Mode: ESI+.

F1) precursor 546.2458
**S (over 30%)** 156.0770 [C6H10N3O2+], 159.0919 [C10H11N2+]
**M (10 to 30%)** 110.0714 [C5H8N3+], 324.1458 [C17H18N5O2+], 325.1300 [C17H17N4O3+], 342.1565 [C17H20N5O3+], 546.2462 [C28H32N7O5+ (precursor)]
**W (up to 10%)** 157.0804, 177.1025, 187.0867, 205.0975, 343.1593, 511.2103
Interpretation: Likely formula C28H31N7O5 ([M+H]+, ion C28H32N7O5+). Class: Polypeptides. Eluted at 332 s.
Possible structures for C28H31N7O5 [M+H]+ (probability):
NCC(=O)NC(Cc1ccccc1)C(=O)NC(Cc1c[nH]c2ccccc12)C(=O)NC(Cc1cnc[nH]1)C(=O)O (in silico) (24%)
something else (76%)

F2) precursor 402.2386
**S (over 30%)** 130.0653 [C9H8N+], 255.1706 [C13H23N2O3+]
**M (10 to 30%)** 243.1495 [C15H19N2O+], 271.2019 [C14H27N2O3+], 384.2286 [C22H30N3O3+ (H2O lost)]
**W (up to 10%)** 112.1121, 123.0804, 131.0686, 158.0603 [C10H8NO+], 158.1177, 256.1743, 269.1861 [C14H25N2O3+], 271.1444, 289.1557 [C16H21N2O3+], 356.2335, 385.2317, 402.2406 [C22H32N3O4+ (precursor)]
Interpretation: Likely formula C22H31N3O4 ([M+H]+, ion C22H32N3O4+). Eluted at 338 s.

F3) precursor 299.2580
**S (over 30%)** 299.2584 [C18H35O3+ (precursor)]
**M (10 to 30%)** 109.1013 [C8H13+]
**W (up to 10%)** 101.0598 [C5H9O2+], 109.0649 [C7H9O+], 111.1170 [C8H15+], 113.0598 [C6H9O2+], 121.1013 [C9H13+], 123.0806 [C8H11O+], 123.1169 [C9H15+], 127.0755 [C7H11O2+], 133.1014 [C10H13+], 135.1171 [C10H15+], 137.0961 [C9H13O+], 137.1325 [C10H17+], 151.1483 [C11H19+], 169.0858, 243.2325 [C15H31O2+ (C3H4O lost)], 255.1234
Interpretation: Composition C18H35O3+; not identified further. Eluted at 431 s.

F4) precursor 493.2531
**S (over 30%)** 176.9925 [C3H7NaO5P+], 195.0031 [C3H9NaO6P+], 299.2584 [C18H35O3+], 493.2542 [C21H43NaO9P+ (precursor)]
**M (10 to 30%)** 401.2068 [C18H35NaO6P+ (C3H8O3 lost)], 475.2435 [C21H41NaO8P+ (H2O lost)]
**W (up to 10%)** 101.0597, 109.0649, 109.1012, 113.0597, 115.0754, 123.0805 [C8H11O+], 137.0960, 269.0396 [C6H15NaO8P+], 300.2616, 339.2509 [C18H36NaO4+], 402.2101, 419.2170 [C18H37NaO7P+ (C3H6O2 lost)]
Interpretation: [M+Na]+ of LPG 15:0, C21H43O9P. Eluted at 437 s.

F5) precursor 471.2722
**S (over 30%)** 299.2583 [C18H35O3+]
**M (10 to 30%)** 155.0105 [C3H8O5P+], 300.2617
**W (up to 10%)** 109.1013, 435.2510 [C21H40O7P+ (2 H2O lost)]
Interpretation: [M+H]+ of LPG 15:0, C21H43O9P. Eluted at 441 s.

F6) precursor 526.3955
**S (over 30%)** 103.0391 [C4H7O3+], 133.0860 [C6H13O3+]
**M (10 to 30%)** 102.0677, 113.0597 [C6H9O2+], 123.0417, 123.0806 [C8H11O+], 131.0703 [C6H11O3+], 147.0652 [C6H11O4+], 177.1124 [C8H17O4+]
**W (up to 10%)** 101.0598 [C5H9O2+], 109.1013 [C8H13+], 111.0805 [C7H11O+], 115.0754 [C6H11O2+], 137.0965 [C9H13O+], 175.0965 [C8H15O4+], 235.1179 [C10H19O6+], 327.2009 [C14H31O8+], 341.1817 [C14H29O9+]
Interpretation: Likely formula C26H52O9 ([M+NH4]+, ion C26H56NO9+). Eluted at 469 s.

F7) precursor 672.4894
**S (over 30%)** 103.0391 [C4H7O3+], 133.0860 [C6H13O3+]
**M (10 to 30%)** 131.0705 [C6H11O3+], 147.0652 [C6H11O4+], 177.1124 [C8H17O4+]
**W (up to 10%)** 103.0753, 113.0597, 121.0862, 123.0415, 123.0806 [C8H11O+], 137.0574, 163.0966 [C7H15O4+], 175.0965 [C8H15O4+], 191.0912 [C8H15O5+], 195.0994, 207.1230 [C9H19O5+], 219.1233, 235.1175 [C10H19O6+]
Interpretation: Likely formula C33H66O12 ([M+NH4]+, ion C33H70NO12+). Class: Carboxylic acids and derivatives. Eluted at 479 s.
Possible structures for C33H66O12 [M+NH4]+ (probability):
CCCCCCCCCCCCCOCCOCCOCCOCCOCCOCCOCCOCCOCCOCC(=O)O (34%)
CCCCCCCCCCCCCOC(=O)COCCOCCOCCOCCOCCOCCOCCOCCOCCO (in silico) (4%)
something else (62%)

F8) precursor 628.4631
**S (over 30%)** 103.0391 [C4H7O3+], 133.0860 [C6H13O3+]
**M (10 to 30%)** 131.0703 [C6H11O3+], 147.0652 [C6H11O4+], 175.0966 [C8H15O4+], 177.1123 [C8H17O4+]
**W (up to 10%)** 103.0754, 121.0861, 123.0417, 123.0803, 163.0966 [C7H15O4+], 191.0915 [C8H15O5+], 207.1230 [C9H19O5+], 219.1226, 221.1381, 235.1180 [C10H19O6+], 279.1439, 429.2345 [C18H37O11+]
Interpretation: Likely formula C31H62O11 ([M+NH4]+, ion C31H66NO11+). Eluted at 480 s.
Possible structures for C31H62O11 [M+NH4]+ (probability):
CCCCCCCCCCCCCOCCOCCOCCOCCOCCOCCOCCOCCOCC(=O)O (19%)
something else (81%)

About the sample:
Organism: Lysinibacillus sp. BK089
Acquired on: Q Exactive
Strain: Lysinibacillus sp. BK089
Medium: R2A
Method: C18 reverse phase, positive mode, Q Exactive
Material: culture supernatant
Extract: methanol-water (1:1)
Study: Populus trees 153 microbial isolates
Keywords: Populus tree, Plant-microbiome
Accession: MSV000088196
